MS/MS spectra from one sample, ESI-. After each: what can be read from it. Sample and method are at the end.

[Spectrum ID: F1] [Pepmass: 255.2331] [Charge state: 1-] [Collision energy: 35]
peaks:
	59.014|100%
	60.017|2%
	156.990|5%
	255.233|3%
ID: C16H31O2-; most likely C16H32O2 as [M-H]-. No structure assigned. Class: Fatty Acyls. Observed at 426 s.
Peak assignments: m/z 59.014 C2H3O2- | m/z 255.233 precursor
Chance of each structure for C16H32O2 [M-H]-: Palmitic acid, CCCCCCCCCCCCCCCC(=O)O (30%) | Tetradecyl acetate, CCCCCCCCCCCCCCOC(C)=O (7%) | something else (63%)

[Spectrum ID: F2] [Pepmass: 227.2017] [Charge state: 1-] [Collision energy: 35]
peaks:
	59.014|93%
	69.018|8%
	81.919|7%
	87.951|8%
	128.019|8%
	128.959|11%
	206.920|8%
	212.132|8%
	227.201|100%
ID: C14H27O2-; most likely C14H28O2 as [M-H]-. No structure assigned. Observed at 426 s.
Peak assignments: m/z 59.014 C2H3O2- | m/z 227.201 precursor
Chance of each structure for C14H28O2 [M-H]-: Dodecyl acetate, CCCCCCCCCCCCOC(C)=O (21%) | something else (79%)

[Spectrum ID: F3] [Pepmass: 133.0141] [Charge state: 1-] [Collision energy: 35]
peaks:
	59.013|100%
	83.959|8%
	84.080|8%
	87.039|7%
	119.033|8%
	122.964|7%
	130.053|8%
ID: The ion is C4H5O5-. Observed at 426 s.
Peak assignments: m/z 59.013 C2H3O2-

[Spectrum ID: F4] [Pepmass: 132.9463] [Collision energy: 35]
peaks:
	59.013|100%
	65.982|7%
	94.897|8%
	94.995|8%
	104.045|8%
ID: No annotation. Observed at 429 s.

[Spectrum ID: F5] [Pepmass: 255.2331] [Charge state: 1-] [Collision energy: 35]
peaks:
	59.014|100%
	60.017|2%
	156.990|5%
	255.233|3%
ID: C16H31O2-; most likely C16H32O2 as [M-H]-. No structure assigned. Class: Fatty Acyls. Observed at 431 s.
Peak assignments: m/z 59.014 C2H3O2- | m/z 255.233 precursor
Chance of each structure for C16H32O2 [M-H]-: Palmitic acid, CCCCCCCCCCCCCCCC(=O)O (30%) | Tetradecyl acetate, CCCCCCCCCCCCCCOC(C)=O (7%) | something else (63%)

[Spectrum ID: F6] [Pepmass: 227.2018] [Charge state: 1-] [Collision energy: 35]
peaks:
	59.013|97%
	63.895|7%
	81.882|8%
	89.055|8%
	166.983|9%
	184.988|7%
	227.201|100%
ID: C14H27O2-; most likely C14H28O2 as [M-H]-. No structure assigned. Observed at 432 s.
Peak assignments: m/z 59.013 C2H3O2- | m/z 227.201 precursor
Chance of each structure for C14H28O2 [M-H]-: Dodecyl acetate, CCCCCCCCCCCCOC(C)=O (25%) | something else (75%)

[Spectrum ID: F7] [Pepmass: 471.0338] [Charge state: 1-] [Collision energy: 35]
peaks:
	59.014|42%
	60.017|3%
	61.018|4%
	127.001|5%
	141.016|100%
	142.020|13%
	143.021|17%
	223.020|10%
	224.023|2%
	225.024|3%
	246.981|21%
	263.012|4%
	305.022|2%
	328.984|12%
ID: No annotation. Observed at 444 s.

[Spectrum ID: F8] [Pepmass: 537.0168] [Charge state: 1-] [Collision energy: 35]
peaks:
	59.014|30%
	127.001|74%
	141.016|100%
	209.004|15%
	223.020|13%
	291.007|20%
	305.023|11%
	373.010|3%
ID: Not annotated. Observed at 445 s.

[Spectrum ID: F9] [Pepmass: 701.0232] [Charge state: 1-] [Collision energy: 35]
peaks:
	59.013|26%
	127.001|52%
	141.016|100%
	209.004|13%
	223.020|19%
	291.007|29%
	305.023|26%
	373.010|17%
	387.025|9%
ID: Unknown. Observed at 448 s.

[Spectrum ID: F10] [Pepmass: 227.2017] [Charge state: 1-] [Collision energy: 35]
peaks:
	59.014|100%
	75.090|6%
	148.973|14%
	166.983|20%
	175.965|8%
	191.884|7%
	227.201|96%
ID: C14H27O2-; most likely C14H28O2 as [M-H]-. No structure assigned. Class: Fatty Acyls. Observed at 454 s.
Peak assignments: m/z 59.014 C2H3O2- | m/z 227.201 precursor
Chance of each structure for C14H28O2 [M-H]-: Dodecyl acetate, CCCCCCCCCCCCOC(C)=O (11%) | Myristic acid, CCCCCCCCCCCCCC(=O)O (10%) | something else (79%)

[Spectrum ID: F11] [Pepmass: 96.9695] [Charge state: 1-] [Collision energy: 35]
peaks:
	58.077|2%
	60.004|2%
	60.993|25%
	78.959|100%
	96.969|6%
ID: The ion is H2O4P-. Possibly formed in the source. Observed at 454 s.
Peak assignments: m/z 78.959 O3P- | m/z 96.969 precursor

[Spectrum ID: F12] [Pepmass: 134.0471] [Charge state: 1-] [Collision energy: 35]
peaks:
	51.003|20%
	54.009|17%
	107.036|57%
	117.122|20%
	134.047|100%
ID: The ion is C5H4N5-. Observed at 456 s.
Peak assignments: m/z 107.036 C4H3N4- | m/z 134.047 precursor

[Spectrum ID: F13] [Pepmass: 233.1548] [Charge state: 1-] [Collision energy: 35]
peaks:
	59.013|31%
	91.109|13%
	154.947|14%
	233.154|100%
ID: The ion is C15H21O2-. Observed at 457 s.
Peak assignments: m/z 59.013 C2H3O2- | m/z 233.154 precursor

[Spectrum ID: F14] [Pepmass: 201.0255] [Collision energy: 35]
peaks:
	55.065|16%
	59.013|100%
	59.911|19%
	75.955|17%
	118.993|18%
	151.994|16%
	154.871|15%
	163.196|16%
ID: No confident match or formula. Observed at 465 s.

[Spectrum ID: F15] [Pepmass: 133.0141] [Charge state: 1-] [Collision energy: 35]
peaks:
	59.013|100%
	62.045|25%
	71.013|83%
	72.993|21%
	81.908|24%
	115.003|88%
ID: The ion is C4H5O5-. Observed at 467 s.
Peak assignments: m/z 59.013 C2H3O2- | m/z 71.013 C3H3O2- | m/z 72.993 C2HO3- | m/z 115.003 C4H3O4-

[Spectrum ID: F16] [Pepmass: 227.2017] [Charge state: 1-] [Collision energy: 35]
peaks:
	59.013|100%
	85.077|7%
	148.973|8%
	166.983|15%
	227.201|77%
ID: C14H27O2-; most likely C14H28O2 as [M-H]-. No structure assigned. Class: Fatty Acyls. Observed at 470 s.
Peak assignments: m/z 59.013 C2H3O2- | m/z 227.201 precursor
Chance of each structure for C14H28O2 [M-H]-: Dodecyl acetate, CCCCCCCCCCCCOC(C)=O (11%) | Myristic acid, CCCCCCCCCCCCCC(=O)O (10%) | something else (79%)

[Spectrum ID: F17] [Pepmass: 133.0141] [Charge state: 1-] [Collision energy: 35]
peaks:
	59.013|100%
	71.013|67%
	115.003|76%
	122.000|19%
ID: The ion is C4H5O5-. Observed at 472 s.
Peak assignments: m/z 59.013 C2H3O2- | m/z 71.013 C3H3O2- | m/z 115.003 C4H3O4-

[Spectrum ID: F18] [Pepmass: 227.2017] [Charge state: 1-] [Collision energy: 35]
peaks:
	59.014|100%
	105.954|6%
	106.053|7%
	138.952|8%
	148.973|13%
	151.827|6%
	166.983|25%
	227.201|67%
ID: C14H27O2-; most likely C14H28O2 as [M-H]-. No structure assigned. Class: Fatty Acyls. Observed at 475 s.
Peak assignments: m/z 59.014 C2H3O2- | m/z 227.201 precursor
Chance of each structure for C14H28O2 [M-H]-: Dodecyl acetate, CCCCCCCCCCCCOC(C)=O (11%) | Myristic acid, CCCCCCCCCCCCCC(=O)O (10%) | something else (79%)

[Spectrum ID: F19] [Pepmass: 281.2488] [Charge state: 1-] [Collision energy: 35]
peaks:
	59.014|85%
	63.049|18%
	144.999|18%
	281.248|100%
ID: The ion is C18H33O2-. Observed at 476 s.
Peak assignments: m/z 59.014 C2H3O2- | m/z 281.248 precursor
Chance of each structure for C18H34O2 [M-H]-: 11E-Hexadecenyl acetate, CCCCC=CCCCCCCCCCCOC(C)=O (9%) | 7-Hexadecenyl acetate, CCCCCCCCC=CCCCCCCOC(C)=O (6%) | 9E-hexadecenyl acetate, CCCCCCC=CCCCCCCCCOC(C)=O (3%) | something else (82%)

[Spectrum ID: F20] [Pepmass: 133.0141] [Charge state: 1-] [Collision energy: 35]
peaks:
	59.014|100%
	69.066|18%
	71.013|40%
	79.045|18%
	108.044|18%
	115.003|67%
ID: The ion is C4H5O5-. Observed at 478 s.
Peak assignments: m/z 59.014 C2H3O2- | m/z 71.013 C3H3O2- | m/z 115.003 C4H3O4-

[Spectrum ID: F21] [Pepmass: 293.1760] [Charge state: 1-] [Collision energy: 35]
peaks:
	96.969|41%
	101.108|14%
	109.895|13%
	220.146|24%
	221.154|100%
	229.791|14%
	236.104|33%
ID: The ion is C17H25O4-. Observed at 481 s.
Peak assignments: m/z 220.146 C14H20O2-• | m/z 221.154 C14H21O2- | m/z 236.104 C13H16O4-•

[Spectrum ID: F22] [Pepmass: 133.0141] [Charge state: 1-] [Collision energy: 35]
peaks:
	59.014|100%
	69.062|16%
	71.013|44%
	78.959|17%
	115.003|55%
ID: The ion is C4H5O5-. Observed at 483 s.
Peak assignments: m/z 59.014 C2H3O2- | m/z 71.013 C3H3O2- | m/z 115.003 C4H3O4-

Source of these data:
Organism or sample type: Vibrio cholerae
Instrument: Thermo Fusion Orbitrap
Study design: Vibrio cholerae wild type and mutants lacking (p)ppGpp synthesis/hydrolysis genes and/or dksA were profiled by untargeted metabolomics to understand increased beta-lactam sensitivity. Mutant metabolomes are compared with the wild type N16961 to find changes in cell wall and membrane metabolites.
Strain: N16961 background
Method: hilic neg
Material: bacterial cells
This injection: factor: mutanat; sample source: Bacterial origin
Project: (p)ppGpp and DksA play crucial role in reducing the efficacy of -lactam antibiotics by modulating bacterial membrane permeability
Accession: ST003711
